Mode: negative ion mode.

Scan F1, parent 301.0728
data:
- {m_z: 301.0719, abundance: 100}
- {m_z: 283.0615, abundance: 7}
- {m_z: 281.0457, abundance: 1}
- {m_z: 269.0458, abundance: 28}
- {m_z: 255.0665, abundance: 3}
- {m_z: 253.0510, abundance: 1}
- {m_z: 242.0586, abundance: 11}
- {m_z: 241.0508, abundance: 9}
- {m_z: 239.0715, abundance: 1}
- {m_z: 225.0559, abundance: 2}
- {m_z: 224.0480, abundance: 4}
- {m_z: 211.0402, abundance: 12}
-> Composition C16H13O6-; not identified further. It comes off at 45 s. CE 30.
Peaks: m/z 211.0402 C13H7O3- (loss of C3H6O3); m/z 224.0480 C14H8O3-•; m/z 225.0559 C14H9O3- (loss of C2H4O3); m/z 241.0508 C14H9O4- (loss of C2H4O2); m/z 242.0586 C14H10O4-•; m/z 255.0665 C15H11O4- (loss of CH2O2); m/z 269.0458 C15H9O5- (loss of CH4O); m/z 283.0615 C16H11O5- (loss of H2O); m/z 301.0719 C16H13O6- precursor

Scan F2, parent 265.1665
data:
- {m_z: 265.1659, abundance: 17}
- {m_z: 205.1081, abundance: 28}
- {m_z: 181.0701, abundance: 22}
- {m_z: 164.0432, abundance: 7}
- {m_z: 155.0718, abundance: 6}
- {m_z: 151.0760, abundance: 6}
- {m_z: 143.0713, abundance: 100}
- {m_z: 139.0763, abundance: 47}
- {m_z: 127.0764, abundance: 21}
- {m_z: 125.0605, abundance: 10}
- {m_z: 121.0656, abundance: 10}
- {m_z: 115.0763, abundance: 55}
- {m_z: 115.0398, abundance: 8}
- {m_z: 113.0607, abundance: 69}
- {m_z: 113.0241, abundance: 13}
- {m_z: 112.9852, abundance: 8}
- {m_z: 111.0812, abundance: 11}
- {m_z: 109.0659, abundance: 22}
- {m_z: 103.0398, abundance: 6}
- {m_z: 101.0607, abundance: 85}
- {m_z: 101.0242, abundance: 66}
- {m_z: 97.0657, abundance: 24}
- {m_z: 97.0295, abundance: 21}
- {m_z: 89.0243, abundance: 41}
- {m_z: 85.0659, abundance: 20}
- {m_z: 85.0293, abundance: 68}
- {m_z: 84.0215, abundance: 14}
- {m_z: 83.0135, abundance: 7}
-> Composition C12H25O6-; not identified further. It comes off at 43 s. CE 30.
Peaks: m/z 83.0135 C4H3O2-; m/z 85.0293 C4H5O2-; m/z 85.0659 C5H9O-; m/z 89.0243 C3H5O3-; m/z 97.0295 C5H5O2-; m/z 97.0657 C6H9O-; m/z 101.0242 C4H5O3-; m/z 101.0607 C5H9O2-; m/z 103.0398 C4H7O3-; m/z 109.0659 C7H9O-; m/z 111.0812 C7H11O-; m/z 113.0241 C5H5O3-; m/z 113.0607 C6H9O2-; m/z 115.0398 C5H7O3-; m/z 115.0763 C6H11O2-; m/z 121.0656 C8H9O-; m/z 125.0605 C7H9O2-; m/z 127.0764 C7H11O2-; m/z 139.0763 C8H11O2-; m/z 143.0713 C7H11O3-; m/z 151.0760 C9H11O2-; m/z 205.1081 C9H17O5- (loss of C3H8O); m/z 265.1659 C12H25O6- precursor

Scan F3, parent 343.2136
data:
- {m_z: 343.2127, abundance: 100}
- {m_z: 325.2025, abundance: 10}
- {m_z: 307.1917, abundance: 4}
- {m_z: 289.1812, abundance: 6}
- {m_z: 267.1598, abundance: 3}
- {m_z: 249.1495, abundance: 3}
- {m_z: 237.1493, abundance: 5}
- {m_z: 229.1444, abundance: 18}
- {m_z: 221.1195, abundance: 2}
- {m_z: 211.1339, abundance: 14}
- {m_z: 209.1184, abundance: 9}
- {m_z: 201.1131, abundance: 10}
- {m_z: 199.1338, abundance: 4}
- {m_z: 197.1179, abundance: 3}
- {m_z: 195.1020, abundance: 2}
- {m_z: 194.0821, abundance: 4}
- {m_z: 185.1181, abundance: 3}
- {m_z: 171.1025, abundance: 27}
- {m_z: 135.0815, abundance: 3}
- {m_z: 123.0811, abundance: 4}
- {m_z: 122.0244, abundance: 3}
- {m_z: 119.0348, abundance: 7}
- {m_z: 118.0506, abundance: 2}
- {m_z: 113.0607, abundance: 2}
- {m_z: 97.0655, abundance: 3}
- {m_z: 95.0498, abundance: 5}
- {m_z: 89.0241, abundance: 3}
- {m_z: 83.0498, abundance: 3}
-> Composition C18H31O6-; not identified further. Class: Fatty Acyls. It comes off at 44 s. CE 30.
Peaks: m/z 83.0498 C5H7O-; m/z 89.0241 C3H5O3-; m/z 95.0498 C6H7O-; m/z 97.0655 C6H9O-; m/z 113.0607 C6H9O2-; m/z 119.0348 C4H7O4-; m/z 123.0811 C8H11O-; m/z 135.0815 C9H11O-; m/z 171.1025 C9H15O3-; m/z 185.1181 C10H17O3-; m/z 195.1020 C11H15O3-; m/z 197.1179 C11H17O3-; m/z 199.1338 C11H19O3-; m/z 201.1131 C10H17O4-; m/z 209.1184 C12H17O3-; m/z 211.1339 C12H19O3-; m/z 229.1444 C12H21O4-; m/z 237.1493 C14H21O3-; m/z 249.1495 C15H21O3- (loss of C3H10O3); m/z 267.1598 C15H23O4- (loss of C3H8O2); m/z 289.1812 C18H25O3- (loss of 3 H2O); m/z 307.1917 C18H27O4- (loss of 2 H2O); m/z 325.2025 C18H29O5- (loss of H2O); m/z 343.2127 C18H31O6- precursor

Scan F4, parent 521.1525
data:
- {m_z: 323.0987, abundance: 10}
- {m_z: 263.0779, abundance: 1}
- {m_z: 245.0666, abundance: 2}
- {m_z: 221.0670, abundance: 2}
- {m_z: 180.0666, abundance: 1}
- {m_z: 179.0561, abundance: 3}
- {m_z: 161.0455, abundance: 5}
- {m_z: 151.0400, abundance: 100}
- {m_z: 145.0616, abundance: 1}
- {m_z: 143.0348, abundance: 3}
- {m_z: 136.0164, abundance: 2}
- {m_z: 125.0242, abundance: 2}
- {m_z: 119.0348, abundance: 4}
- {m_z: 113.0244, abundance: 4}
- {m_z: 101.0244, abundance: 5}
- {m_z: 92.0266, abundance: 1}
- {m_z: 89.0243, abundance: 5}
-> Composition C21H29O15-; not identified further. It comes off at 37 s. CE 30.
Peaks: m/z 89.0243 C3H5O3-; m/z 101.0244 C4H5O3-; m/z 113.0244 C5H5O3-; m/z 151.0400 C8H7O3-; m/z 161.0455 C6H9O5-; m/z 323.0987 C12H19O10-

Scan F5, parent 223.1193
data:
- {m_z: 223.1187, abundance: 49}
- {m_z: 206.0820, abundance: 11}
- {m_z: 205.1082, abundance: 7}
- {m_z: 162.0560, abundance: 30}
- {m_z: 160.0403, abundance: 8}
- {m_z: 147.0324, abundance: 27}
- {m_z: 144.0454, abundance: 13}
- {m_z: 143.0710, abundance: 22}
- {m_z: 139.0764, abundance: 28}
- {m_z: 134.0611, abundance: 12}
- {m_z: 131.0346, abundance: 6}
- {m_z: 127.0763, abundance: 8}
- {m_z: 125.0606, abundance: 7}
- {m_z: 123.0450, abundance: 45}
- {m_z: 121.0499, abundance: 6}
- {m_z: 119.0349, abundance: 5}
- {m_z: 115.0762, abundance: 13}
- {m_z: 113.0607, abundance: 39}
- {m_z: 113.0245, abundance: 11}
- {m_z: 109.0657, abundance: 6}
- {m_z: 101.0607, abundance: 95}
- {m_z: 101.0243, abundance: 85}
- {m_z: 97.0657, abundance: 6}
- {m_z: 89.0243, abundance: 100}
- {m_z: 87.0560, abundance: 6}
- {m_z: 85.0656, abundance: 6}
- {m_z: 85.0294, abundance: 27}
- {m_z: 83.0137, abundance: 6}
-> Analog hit: Mannitol | OCC(O)C(O)C(O)C(O)CO | [M-H]- | delta +42.0470 | +C3H6. Likely C9H20O6, observed as [M-H]-. The formula is firmer than the structure. It comes off at 44 s. CE 30.
Peaks: m/z 83.0137 C4H3O2-; m/z 85.0294 C4H5O2-; m/z 89.0243 C3H5O3-; m/z 97.0657 C6H9O-; m/z 101.0243 C4H5O3-; m/z 101.0607 C5H9O2-; m/z 113.0245 C5H5O3-; m/z 113.0607 C6H9O2-; m/z 115.0762 C6H11O2-; m/z 119.0349 C4H7O4-; m/z 125.0606 C7H9O2- (loss of C2H10O4); m/z 127.0763 C7H11O2- (loss of C2H8O4); m/z 139.0764 C8H11O2- (loss of CH8O4); m/z 143.0710 C7H11O3- (loss of C2H8O3); m/z 205.1082 C9H17O5- (loss of H2O); m/z 223.1187 C9H19O6- precursor

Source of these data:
Organism or sample type: Helicoverpa armigera
MS platform: Thermo Fusion Tribrid Orbitrap
Method: negative mode
Material: whole larvae
Time: late response (48 h)
Treatment: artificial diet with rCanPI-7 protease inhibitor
Medium: artificial diet
Sample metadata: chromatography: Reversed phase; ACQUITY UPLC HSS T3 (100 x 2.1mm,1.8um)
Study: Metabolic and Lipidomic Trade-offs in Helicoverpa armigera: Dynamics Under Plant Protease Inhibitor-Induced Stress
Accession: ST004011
